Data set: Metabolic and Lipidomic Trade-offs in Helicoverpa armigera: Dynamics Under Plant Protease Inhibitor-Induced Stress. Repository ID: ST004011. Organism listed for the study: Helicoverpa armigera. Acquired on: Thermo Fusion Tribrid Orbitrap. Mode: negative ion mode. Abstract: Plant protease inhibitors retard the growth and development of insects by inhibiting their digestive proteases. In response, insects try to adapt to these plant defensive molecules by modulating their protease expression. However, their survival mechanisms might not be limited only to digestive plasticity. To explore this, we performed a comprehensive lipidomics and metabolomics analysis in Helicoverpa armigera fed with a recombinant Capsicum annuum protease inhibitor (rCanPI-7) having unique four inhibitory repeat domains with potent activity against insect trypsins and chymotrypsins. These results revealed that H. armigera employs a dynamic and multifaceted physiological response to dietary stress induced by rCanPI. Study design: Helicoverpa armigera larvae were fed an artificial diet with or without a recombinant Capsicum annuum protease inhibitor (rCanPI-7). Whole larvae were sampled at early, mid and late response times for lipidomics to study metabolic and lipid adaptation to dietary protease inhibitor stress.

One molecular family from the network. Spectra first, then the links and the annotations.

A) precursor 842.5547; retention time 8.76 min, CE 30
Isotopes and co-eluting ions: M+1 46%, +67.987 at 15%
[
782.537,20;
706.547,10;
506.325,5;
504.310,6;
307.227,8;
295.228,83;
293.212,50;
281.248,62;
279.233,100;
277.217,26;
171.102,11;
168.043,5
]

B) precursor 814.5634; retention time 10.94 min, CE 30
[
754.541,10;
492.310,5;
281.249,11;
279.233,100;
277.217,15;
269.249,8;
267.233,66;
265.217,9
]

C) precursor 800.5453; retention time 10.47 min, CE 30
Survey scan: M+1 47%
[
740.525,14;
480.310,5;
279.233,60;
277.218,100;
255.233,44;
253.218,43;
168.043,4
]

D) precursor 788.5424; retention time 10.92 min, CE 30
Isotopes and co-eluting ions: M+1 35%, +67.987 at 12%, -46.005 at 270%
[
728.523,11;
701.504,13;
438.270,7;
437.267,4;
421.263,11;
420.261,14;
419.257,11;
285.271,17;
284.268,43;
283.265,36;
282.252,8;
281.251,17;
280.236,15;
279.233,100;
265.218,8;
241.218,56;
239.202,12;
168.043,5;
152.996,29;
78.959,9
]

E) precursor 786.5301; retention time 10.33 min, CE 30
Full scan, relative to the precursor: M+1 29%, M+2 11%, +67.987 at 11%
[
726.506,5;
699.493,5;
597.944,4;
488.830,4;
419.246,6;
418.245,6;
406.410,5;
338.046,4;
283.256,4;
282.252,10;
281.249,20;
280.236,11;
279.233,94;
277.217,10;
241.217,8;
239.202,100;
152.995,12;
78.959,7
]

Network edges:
A - B: 27.991 (+CO)
B - C: 14.018 (+CH2)
B - E: 28.033 (+C2H4)
D - E: 2.012 (+H2)

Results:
B: [M+HCOO]- of PC 17:1_18:2, C43H80NO8P (rule-based lipid annotation).
A: [M+HCOO]- of PC 36:4;O, C44H80NO9P.
C: [M+HCOO]- of PC 34:3, C42H78NO8P (rule-based lipid annotation). Only the total of carbons and double bonds is known.
E: Ion formula probably C42H77NO10P-.
D: Fragments are those of a phosphatidylcholine. Mass fits PC 15:0_18:2, C41H78NO8P, as [M+HCOO]-.
